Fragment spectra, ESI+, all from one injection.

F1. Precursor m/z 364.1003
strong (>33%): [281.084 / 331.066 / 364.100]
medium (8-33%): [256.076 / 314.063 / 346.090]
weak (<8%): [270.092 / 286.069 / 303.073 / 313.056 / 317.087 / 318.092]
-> C21H18NO3S+; most likely C21H17NO3S as [M+H]+. No structure assigned. (p = 0.76). RT = 9.7 min.
Peak assignments: 256.076: C18H10NO+ loss of C3H8O2S | 270.092: C19H12NO+ loss of C2H6O2S | 281.084: C20H11NO+• | 286.069: C19H12NS+ loss of C2H6O3 | 303.073: C19H13NOS+• | 314.063: C20H12NOS+ loss of CH6O2 | 331.066: C20H13NO2S+• | 346.090: C21H16NO2S+ loss of H2O | 364.100: precursor

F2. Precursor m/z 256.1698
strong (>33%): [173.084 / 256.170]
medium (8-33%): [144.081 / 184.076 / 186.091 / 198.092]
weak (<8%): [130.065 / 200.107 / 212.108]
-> Putatively 2-(2-Heptenyl)-3-methyl-4-quinolinol (C17H21NO, [M+H]+): CCCCC=CCc1[nH]c2ccccc2c(=O)c1C. RT = 9.7 min.
Peak assignments: 130.065: C9H8N+ loss of C8H14O | 144.081: C10H10N+ loss of C7H12O | 173.084: C11H11NO+• | 184.076: C12H10NO+ loss of C5H12 | 186.091: C12H12NO+ loss of C5H10 | 198.092: C13H12NO+ loss of C4H10 | 200.107: C13H14NO+ loss of C4H8 | 212.108: C14H14NO+ loss of C3H8 | 256.170: precursor

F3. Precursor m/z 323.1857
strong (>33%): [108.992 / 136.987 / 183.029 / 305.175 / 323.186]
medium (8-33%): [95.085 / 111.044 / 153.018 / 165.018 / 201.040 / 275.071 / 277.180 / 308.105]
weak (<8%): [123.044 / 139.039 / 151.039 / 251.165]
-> C18H27O5+; most likely C18H26O5 as [M+H]+. No structure assigned. (p = 0.94). RT = 9.7 min.
Chance of each structure for C18H26O5 [M+H]+: CCCCCCCC=C(C)C(=O)c1cc(C(=O)CCO)oc1O (in silico): 11% | other: 89%
Peak assignments: 95.085: C7H11+ | 111.044: C6H7O2+ | 123.044: C7H7O2+ | 139.039: C7H7O3+ loss of C11H20O2 | 151.039: C8H7O3+ loss of C10H20O2 | 153.018: C7H5O4+ loss of C11H22O | 165.018: C8H5O4+ loss of C10H22O | 183.029: C8H7O5+ loss of C10H20 | 251.165: C15H23O3+ loss of C3H4O2 | 277.180: C17H25O3+ loss of CH2O2 | 305.175: C18H25O4+ loss of H2O | 323.186: precursor

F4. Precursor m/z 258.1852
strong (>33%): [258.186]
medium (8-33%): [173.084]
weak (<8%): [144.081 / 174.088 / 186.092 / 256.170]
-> [M+H]+, C17H23NO, CCCCCCCc1nc2ccccc2c(O)c1C, HMHQ [level 2] Stereochemistry is not determined. (Quinolines and derivatives). RT = 9.8 min.
Peak assignments: 144.081: C10H10N+ loss of C7H14O | 173.084: C11H11NO+• | 186.092: C12H12NO+ loss of C5H12 | 258.186: precursor

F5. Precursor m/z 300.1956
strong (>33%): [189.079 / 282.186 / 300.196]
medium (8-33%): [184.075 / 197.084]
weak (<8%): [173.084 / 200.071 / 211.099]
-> Ion formula C19H26NO2+; adduct and structure open. Class: Quinolines and derivatives. (p = 1.00). RT = 9.8 min.
Peak assignments: 184.075: C12H10NO+ loss of C7H16O | 189.079: C11H11NO2+• | 197.084: C13H11NO+• | 200.071: C12H10NO2+ loss of C7H16 | 211.099: C14H13NO+• | 282.186: C19H24NO+ loss of H2O | 300.196: precursor

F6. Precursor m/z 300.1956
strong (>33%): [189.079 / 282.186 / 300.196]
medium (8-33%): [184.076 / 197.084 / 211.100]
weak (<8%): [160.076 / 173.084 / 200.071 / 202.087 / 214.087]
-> Ion formula C19H26NO2+; adduct and structure open. Class: Quinolines and derivatives. (p = 1.00). RT = 9.8 min.
Peak assignments: 160.076: C10H10NO+ loss of C9H16O | 184.076: C12H10NO+ loss of C7H16O | 189.079: C11H11NO2+• | 197.084: C13H11NO+• | 200.071: C12H10NO2+ loss of C7H16 | 202.087: C12H12NO2+ loss of C7H14 | 211.100: C14H13NO+• | 214.087: C13H12NO2+ loss of C6H14 | 282.186: C19H24NO+ loss of H2O | 300.196: precursor

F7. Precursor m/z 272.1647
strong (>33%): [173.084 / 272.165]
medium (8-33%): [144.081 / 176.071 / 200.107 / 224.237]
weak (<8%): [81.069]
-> Ion formula C17H22NO2+; adduct and structure open. (p = 0.98). RT = 9.8 min.
Peak assignments: 81.069: C6H9+ loss of C11H13NO2 | 144.081: C10H10N+ loss of C7H12O2 | 173.084: C11H11NO+• | 176.071: C10H10NO2+ loss of C7H12 | 200.107: C13H14NO+ loss of C4H8O | 272.165: precursor

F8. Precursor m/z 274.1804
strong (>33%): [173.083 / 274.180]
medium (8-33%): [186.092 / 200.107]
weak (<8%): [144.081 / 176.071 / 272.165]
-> C17H24NO2+; most likely C17H23NO2 as [M+H]+. No structure assigned. Class: Quinolines and derivatives. (p = 0.96). RT = 9.8 min.
Chance of each structure for C17H23NO2 [M+H]+: CCCCCCCc1c(C)c(O)c2ccccc2[n+]1[O-] (in silico): 13% | 3-heptyl-1-hydroxy-2-methylquinolin-4-one, CCCCCCCc1c(C)n(O)c2ccccc2c1=O: 7% | 2-n-octyl-4-hydroxyquinoline N-oxide, CCCCCCCCc1cc(O)c2ccccc2[n+]1[O-]: 6% | other: 74%
Peak assignments: 144.081: C10H10N+ loss of C7H14O2 | 173.083: C11H11NO+• | 176.071: C10H10NO2+ loss of C7H14 | 186.092: C12H12NO+ loss of C5H12O | 200.107: C13H14NO+ loss of C4H10O | 274.180: precursor

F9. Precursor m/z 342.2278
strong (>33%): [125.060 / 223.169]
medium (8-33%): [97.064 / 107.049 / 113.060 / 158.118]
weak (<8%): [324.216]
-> Ion formula C18H32NO5+; adduct and structure open. (p = 0.95). RT = 9.8 min.
Peak assignments: 97.064: C6H9O+ | 107.049: C7H7O+ | 113.060: C6H9O2+ | 125.060: C7H9O2+ | 158.118: C8H16NO2+ loss of C10H16O3 | 223.169: C14H23O2+ loss of C4H9NO3

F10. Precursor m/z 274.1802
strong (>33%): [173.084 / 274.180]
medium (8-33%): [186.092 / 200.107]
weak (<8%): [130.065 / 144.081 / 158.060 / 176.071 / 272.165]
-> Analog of HMHQ (CCCCCCCc1nc2ccccc2c(O)c1C); mass difference +15.9949, +O. Ion C17H24NO2+, neutral C17H23NO2. Likely change: an extra oxygen (hydroxylated or oxidized form). Treat the relationship as a lead only. RT = 9.9 min.
Peak assignments: 130.065: C9H8N+ loss of C8H16O2 | 144.081: C10H10N+ loss of C7H14O2 | 173.084: C11H11NO+• | 176.071: C10H10NO2+ loss of C7H14 | 186.092: C12H12NO+ loss of C5H12O | 200.107: C13H14NO+ loss of C4H10O | 274.180: precursor

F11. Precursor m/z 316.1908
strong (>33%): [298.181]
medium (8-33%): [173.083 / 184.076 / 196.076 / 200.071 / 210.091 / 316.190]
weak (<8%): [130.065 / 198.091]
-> C19H26NO3+; most likely C19H25NO3 as [M+H]+. No structure assigned. (p = 0.85). RT = 9.9 min.
Peak assignments: 130.065: C9H8N+ loss of C10H18O3 | 184.076: C12H10NO+ loss of C7H16O2 | 198.091: C13H12NO+ loss of C6H14O2 | 200.071: C12H10NO2+ loss of C7H16O | 298.181: C19H24NO2+ loss of H2O | 316.190: precursor

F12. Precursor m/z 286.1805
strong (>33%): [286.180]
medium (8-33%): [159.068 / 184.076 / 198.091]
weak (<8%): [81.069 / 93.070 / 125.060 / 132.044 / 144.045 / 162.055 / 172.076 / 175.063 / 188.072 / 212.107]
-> Level 3: C18H23NO2 | [M+H]+ | CCCCCC=CCc1c(C)c(O)c2ccccc2[n+]1[O-] or isomer. RT = 9.9 min.
Peak assignments: 132.044: C8H6NO+ loss of C10H18O | 144.045: C9H6NO+ loss of C9H18O | 159.068: C10H9NO+• | 162.055: C9H8NO2+ loss of C9H16 | 172.076: C11H10NO+ loss of C7H14O | 175.063: C10H9NO2+• | 184.076: C12H10NO+ loss of C6H14O | 188.072: C11H10NO2+ loss of C7H14 | 198.091: C13H12NO+ loss of C5H12O | 212.107: C14H14NO+ loss of C4H10O | 286.180: precursor

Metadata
Source: Burkholderia thailandensis
MS platform: impact II
Preparation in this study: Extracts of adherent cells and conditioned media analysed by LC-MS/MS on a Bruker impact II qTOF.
This injection: material: bacterial culture extract; strain: E264
Data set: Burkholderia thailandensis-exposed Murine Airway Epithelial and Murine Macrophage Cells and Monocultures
